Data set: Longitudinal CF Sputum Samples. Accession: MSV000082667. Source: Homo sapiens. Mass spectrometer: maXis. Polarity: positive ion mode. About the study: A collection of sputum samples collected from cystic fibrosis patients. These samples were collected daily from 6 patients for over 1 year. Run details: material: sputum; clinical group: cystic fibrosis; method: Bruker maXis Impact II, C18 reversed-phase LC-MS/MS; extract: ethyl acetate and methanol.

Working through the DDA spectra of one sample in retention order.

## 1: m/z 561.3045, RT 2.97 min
strong, > 25 % at m/z 127.083	155.080	213.122 [C10H17N2O3+]	252.134 [C12H18N3O3+]	310.177	349.190 [C22H25N2O2+]	407.230.
weak, ≤ 25 % at m/z 70.060	126.051	129.100	156.083	167.114 [C4H15N4O3+]	183.072	195.113 [C10H15N2O2+]	214.122 [C14H16NO+]	224.142 [C16H18N+]	226.118 [C10H16N3O3+]	253.138	266.113 [C12H16N3O4+]	267.114	311.177	321.192	335.174 [C21H23N2O2+]	350.188	408.232	411.235	447.243	509.290	561.305 [C27H41N6O7+ precursor].
Annotation: Likely formula C27H40N6O7 ([M+H]+, ion C27H41N6O7+). Class: Polypeptides. Estimated probability 0.98.
Structure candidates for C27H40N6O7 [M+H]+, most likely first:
NCC(=O)N1CCCC1C(=O)N1CCCC1C(=O)N1CCCC1C(=O)N1CCCC1C(=O)N1CCCC1C(=O)O: 0.47
O=C(NCC(=O)N1CCCC1C(=O)N1CCCC1C(=O)N1CCCC1C(=O)N1CCCC1C(=O)O)C1CCCN1 (in silico): 0.06
not listed: 0.47

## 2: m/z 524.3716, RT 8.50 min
strong, > 25 % at m/z 104.103	184.072 [C5H15NO4P+].
weak, ≤ 25 % at m/z 86.092	98.980	123.040	124.998	185.073	193.079	323.150	341.308	524.375 [C26H55NO7P+ precursor].
Annotation: [M+H]+ of LPC 18:0, C26H54NO7P; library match, given at the level the spectrum supports. The isomer LPC 18:0 or its isomer PC O-18:0 fits about as well.

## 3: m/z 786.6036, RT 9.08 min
strong, > 25 % at m/z 184.071 [C5H15NO4P+].
weak, ≤ 25 % at m/z 86.092	123.037	125.129	137.053	139.069	181.084 [C10H13O3+]	185.073	195.097	209.080 [C11H13O4+]	237.112 [C13H17O4+]	255.123 [C13H19O5+]	313.168	337.164	365.193	367.173	605.550 [C39H73O4+]	606.555.
Annotation: Fragments are those of a phosphatidylcholine. Mass fits PC 36:2, C44H84NO8P, as [M+H]+.

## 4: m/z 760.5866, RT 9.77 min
strong, > 25 % at m/z 184.072 [C5H15NO4P+].
weak, ≤ 25 % at m/z 123.039	137.055	179.104	185.074	197.079 [C10H13O4+]	211.096 [C11H15O4+]	255.123 [C13H19O5+]	323.146	381.195.
Annotation: Lipid: PC 34:1 (C42H82NO8P, [M+H]+).

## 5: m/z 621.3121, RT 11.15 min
strong, > 25 % at m/z 223.051	279.115	335.180 [C26H23+]	453.125 [C21H27O7P2+]	509.188 [C25H35O7P2+]	510.190.
weak, ≤ 25 % at m/z 123.039	147.114	159.080 [C11H11O+]	175.014 [C6H8O4P+]	213.164 [C16H21+]	215.143 [C15H19O+]	216.148	224.055	241.061 [C11H14O4P+]	243.173 [C17H23O+]	271.207 [C19H27O+]	272.206	280.117	297.128 [C22H17O+]	298.126	377.091 [C15H23O7P2+]	397.067	454.127	511.192	565.250 [C29H43O7P2+]	566.251	621.307 [C33H51O7P2+ precursor].
Annotation: Likely formula C33H50O7P2 ([M+H]+, ion C33H51O7P2+). Estimated probability 0.92.
Structure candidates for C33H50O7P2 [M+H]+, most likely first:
CC(C)(C)c1ccc(OP2OCC3(CO2)COP(=O)(Oc2ccc(C(C)(C)C)cc2C(C)(C)C)OC3)c(C(C)(C)C)c1: 0.30
CC(C)(C)c1ccc(OP2(=O)OCC3(CO2)COP(=O)(c2ccc(C(C)(C)C)cc2C(C)(C)C)OC3)c(C(C)(C)C)c1 (in silico): 0.04
not listed: 0.66

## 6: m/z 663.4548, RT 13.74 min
strong, > 25 % at m/z 439.206 [C26H32O4P+]	495.268 [C30H40O4P+]	496.271	551.331 [C34H48O4P+].
weak, ≤ 25 % at m/z 123.041	137.055	179.105	181.082	183.061	193.085	195.094	197.072	207.101	221.116	235.097	255.121	265.143	279.126	295.147	307.152	309.168	321.166	323.151	329.158	345.159	361.203	363.172	365.184	367.209	383.139 [C22H24O4P+]	440.210	441.211	497.279 [C30H42O4P+]	552.334	607.392 [C38H56O4P+]	608.392.
Annotation: Formula C42H63O4P, ion [M+H]+. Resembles Tris(2,4-di-tert-butylphenyl)phosphate (O(c1ccc(C(C)(C)C)cc1C(C)(C)C)P(=O)(Oc1ccc(C(C)(C)C)cc1C(C)(C)C)Oc1ccc(C(C)(C)C)cc1C(C)(C)C) but not peak for peak; possibly an isomer.
